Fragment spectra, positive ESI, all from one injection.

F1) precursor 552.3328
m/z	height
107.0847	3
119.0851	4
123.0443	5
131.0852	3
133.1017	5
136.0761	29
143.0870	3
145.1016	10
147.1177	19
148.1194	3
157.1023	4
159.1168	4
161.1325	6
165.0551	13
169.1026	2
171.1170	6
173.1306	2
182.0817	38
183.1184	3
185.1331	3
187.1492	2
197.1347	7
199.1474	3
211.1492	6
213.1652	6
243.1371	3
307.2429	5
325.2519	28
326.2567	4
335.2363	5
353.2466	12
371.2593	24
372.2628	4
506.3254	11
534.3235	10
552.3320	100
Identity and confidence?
Level 3: related to the [M+H-2H2O]+ ion of Tyr-aMCA, CC(CCC(=O)NC(Cc1ccc(O)cc1)C(=O)O)C1CCC2C3C(O)C(O)C4CC(O)CCC4(C)C3CCC12C, with +O (+15.9949 Da). That gives C33H46NO6+. The scaffold is a hypothesis. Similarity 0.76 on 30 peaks. Retention time: 224 s.

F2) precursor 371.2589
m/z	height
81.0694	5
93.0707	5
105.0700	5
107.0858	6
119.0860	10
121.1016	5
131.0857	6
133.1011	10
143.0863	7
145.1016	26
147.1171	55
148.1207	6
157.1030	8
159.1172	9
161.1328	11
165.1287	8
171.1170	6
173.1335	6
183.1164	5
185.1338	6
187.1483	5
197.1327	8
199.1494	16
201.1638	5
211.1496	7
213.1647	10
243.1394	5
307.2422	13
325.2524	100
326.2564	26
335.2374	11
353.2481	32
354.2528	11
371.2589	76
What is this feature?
Composition C24H35O3+; not identified further. Likely class: Steroids and steroid derivatives. Retention time: 243 s.

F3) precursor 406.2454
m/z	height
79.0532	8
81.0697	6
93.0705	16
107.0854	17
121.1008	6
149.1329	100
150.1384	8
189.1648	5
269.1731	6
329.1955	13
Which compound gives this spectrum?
Ion C19H36NO8+, likely [M+NH4]+ of C19H32O8; structure open. Likely class: Carboxylic acids and derivatives. Retention time: 248 s.

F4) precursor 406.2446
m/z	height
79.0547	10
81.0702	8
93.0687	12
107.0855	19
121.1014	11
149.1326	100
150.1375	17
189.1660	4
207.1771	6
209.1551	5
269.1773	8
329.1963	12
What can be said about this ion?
Ion C19H36NO8+, likely [M+NH4]+ of C19H32O8; structure open. Likely class: Carboxylic acids and derivatives. Retention time: 248 s.

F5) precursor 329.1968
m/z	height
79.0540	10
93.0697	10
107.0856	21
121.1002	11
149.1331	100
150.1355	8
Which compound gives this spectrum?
Ion C17H29O6+, likely [M+H]+ of C17H28O6; structure open. Likely class: Carboxylic acids and derivatives. Retention time: 250 s.

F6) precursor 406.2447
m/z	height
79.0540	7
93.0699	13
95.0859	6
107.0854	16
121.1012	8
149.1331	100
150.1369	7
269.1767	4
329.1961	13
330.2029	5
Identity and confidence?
Ion C19H36NO8+, likely [M+NH4]+ of C19H32O8; structure open. Likely class: Carboxylic acids and derivatives. Retention time: 250 s.

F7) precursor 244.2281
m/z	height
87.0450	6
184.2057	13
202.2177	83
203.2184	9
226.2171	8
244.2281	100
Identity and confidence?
Ion C14H30NO2+, likely [M+H]+ of C14H29NO2; structure open. Likely class: Carboxylic acids and derivatives. Retention time: 255 s.
Chance of each structure for C14H29NO2 [M+H]+: CCCCCCCCCCN(CCO)C(C)=O (in silico), p=0.21; none of these, p=0.79

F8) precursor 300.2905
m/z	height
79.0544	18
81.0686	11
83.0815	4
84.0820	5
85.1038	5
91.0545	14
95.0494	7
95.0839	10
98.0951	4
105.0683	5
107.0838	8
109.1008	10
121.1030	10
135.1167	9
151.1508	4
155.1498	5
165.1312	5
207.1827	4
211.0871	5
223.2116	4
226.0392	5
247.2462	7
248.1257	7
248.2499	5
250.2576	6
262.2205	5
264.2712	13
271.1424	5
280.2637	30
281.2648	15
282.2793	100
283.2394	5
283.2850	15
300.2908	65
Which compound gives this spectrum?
Composition C18H38NO2+; not identified further. Retention time: 263 s.

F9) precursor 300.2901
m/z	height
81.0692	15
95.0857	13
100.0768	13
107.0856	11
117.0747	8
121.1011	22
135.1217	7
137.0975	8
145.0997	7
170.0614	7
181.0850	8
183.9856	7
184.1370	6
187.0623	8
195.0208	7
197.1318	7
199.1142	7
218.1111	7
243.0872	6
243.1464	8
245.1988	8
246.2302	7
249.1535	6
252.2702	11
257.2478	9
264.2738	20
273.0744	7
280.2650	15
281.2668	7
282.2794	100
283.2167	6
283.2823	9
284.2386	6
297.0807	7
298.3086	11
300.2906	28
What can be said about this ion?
Composition C18H38NO2+; not identified further. Retention time: 267 s.

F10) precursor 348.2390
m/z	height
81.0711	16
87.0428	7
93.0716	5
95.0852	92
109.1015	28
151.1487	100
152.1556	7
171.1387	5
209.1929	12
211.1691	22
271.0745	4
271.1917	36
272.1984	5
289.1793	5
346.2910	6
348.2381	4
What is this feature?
Ion C17H34NO6+, likely [M+NH4]+ of C17H30O6; structure open. Retention time: 269 s.
Chance of each structure for C17H30O6 [M+NH4]+: (3,7-diacetyloxy-2,8-dimethylnonan-5-yl) acetate, CC(=O)OC(CC(OC(C)=O)C(C)C)CC(OC(C)=O)C(C)C, p=0.11; 2,2-bis(acetyloxymethyl)nonyl acetate, CCCCCCCC(COC(C)=O)(COC(C)=O)COC(C)=O, p=0.04; none of these, p=0.85

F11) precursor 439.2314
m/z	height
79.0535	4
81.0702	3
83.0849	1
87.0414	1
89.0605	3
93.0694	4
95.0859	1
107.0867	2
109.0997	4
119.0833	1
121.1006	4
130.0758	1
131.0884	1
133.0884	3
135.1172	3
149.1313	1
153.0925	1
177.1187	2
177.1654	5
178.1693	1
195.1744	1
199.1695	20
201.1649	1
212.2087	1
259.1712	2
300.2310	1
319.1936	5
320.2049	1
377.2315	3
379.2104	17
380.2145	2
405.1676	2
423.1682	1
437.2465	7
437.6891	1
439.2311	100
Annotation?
Ion C21H36NaO8+, likely [M+Na]+ of C21H36O8; structure open. Likely class: Carboxylic acids and derivatives. Retention time: 281 s.

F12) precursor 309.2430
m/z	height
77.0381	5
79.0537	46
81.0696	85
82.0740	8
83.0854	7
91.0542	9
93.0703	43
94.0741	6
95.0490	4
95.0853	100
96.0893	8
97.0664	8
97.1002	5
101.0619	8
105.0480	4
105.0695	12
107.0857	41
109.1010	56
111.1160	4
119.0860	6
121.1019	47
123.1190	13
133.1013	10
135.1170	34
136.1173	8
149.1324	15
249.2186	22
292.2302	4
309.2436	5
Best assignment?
Composition C19H33O3+; not identified further. Retention time: 286 s.

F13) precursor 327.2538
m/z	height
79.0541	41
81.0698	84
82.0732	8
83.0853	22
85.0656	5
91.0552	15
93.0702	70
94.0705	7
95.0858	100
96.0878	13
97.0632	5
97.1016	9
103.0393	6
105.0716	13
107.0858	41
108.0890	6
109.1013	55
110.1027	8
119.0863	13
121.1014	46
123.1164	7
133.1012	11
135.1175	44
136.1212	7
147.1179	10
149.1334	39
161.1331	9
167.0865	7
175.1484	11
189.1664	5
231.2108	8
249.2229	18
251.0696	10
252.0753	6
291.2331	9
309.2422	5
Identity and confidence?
Ion C19H35O4+, likely [M+H]+ of C19H34O4; structure open. Likely class: Fatty Acyls. Retention time: 286 s.
Chance of each structure for C19H34O4 [M+H]+: Avocadyne Acetate, C#CCCCCCCCCCCCC(O)CC(O)COC(C)=O, p=0.30; 1,2-dihydroxyheptadec-16-yn-4-yl acetate, C#CCCCCCCCCCCCC(CC(O)CO)OC(C)=O, p=0.05; none of these, p=0.65

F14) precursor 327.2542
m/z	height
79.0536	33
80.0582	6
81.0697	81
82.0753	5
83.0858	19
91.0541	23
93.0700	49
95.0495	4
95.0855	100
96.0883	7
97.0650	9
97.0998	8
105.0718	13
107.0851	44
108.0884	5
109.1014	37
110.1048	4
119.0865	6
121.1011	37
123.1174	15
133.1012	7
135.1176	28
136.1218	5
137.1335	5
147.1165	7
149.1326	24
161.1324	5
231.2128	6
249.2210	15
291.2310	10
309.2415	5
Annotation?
Ion C19H35O4+, likely [M+H]+ of C19H34O4; structure open. Likely class: Fatty Acyls. Retention time: 287 s.
Chance of each structure for C19H34O4 [M+H]+: Avocadyne Acetate, C#CCCCCCCCCCCCC(O)CC(O)COC(C)=O, p=0.30; 1,2-dihydroxyheptadec-16-yn-4-yl acetate, C#CCCCCCCCCCCCC(CC(O)CO)OC(C)=O, p=0.05; none of these, p=0.65

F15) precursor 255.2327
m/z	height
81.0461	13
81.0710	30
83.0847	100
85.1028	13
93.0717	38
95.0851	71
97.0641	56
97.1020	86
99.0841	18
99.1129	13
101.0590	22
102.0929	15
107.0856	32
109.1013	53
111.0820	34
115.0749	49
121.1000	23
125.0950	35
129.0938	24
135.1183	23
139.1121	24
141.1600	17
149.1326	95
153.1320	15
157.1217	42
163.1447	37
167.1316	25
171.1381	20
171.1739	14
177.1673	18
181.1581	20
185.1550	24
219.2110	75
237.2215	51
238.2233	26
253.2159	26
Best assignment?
Composition C16H31O2+; not identified further. Likely class: Fatty Acyls. Retention time: 287 s.

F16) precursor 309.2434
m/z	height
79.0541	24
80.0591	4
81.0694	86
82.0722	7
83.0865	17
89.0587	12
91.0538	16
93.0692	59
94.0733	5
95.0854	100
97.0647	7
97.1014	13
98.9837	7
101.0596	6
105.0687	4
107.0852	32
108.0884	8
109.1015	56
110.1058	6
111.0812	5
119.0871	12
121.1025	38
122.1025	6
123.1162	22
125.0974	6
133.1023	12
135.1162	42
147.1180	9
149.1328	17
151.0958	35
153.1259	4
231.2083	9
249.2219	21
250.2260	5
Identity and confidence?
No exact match. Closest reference: Avocadene 1-acetate, C=CCCCCCCCCCCCC(O)CC(O)COC(C)=O ([M+H-H2O]+ 311.2581), shifted by -2.0157 (-H2). That gives C19H33O3+. Treat the relationship as a lead only. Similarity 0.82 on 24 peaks. Retention time: 288 s.

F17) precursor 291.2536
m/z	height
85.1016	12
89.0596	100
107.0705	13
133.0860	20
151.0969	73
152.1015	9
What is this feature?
Ion C16H35O4+, likely [M+H]+ of C16H34O4; structure open. Likely class: Organooxygen compounds. Retention time: 290 s.
Chance of each structure for C16H34O4 [M+H]+: 2-[2-(2-decoxyethoxy)ethoxy]ethanol, CCCCCCCCCCOCCOCCOCCO, p=0.30; 2-[2-[2-(8-methylnonoxy)ethoxy]ethoxy]ethanol, CC(C)CCCCCCCOCCOCCOCCO, p=0.16; 2-[2-[2-(7-methylnonoxy)ethoxy]ethoxy]ethanol, CCC(C)CCCCCCOCCOCCOCCO, p=0.06; 2-[2-[2-(3-methylnonoxy)ethoxy]ethoxy]ethanol, CCCCCCC(C)CCOCCOCCOCCO, p=0.06; none of these, p=0.42

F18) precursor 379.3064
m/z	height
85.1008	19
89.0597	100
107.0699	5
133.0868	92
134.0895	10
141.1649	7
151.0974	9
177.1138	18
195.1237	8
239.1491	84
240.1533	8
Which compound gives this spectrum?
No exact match. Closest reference: Laureth-5, CCCCCCCCCCCCOCCOCCOCCOCCOCCO ([M+H]+ 407.3367), shifted by -28.0313 (-C2H4). Likely C20H42O6, observed as [M+H]+. Suggests C2H4 fewer (chain two carbons shorter). Treat the relationship as a lead only. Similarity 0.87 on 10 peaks. Retention time: 291 s.

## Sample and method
Organism or sample type: Homo sapiens
Acquired on: maXis
Study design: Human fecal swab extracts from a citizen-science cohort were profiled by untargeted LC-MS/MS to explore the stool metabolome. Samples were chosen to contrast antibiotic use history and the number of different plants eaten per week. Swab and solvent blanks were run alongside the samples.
Extract: 90% ethanol
Material: feces (swab extract)
Title: AMG 500 09202016
Repository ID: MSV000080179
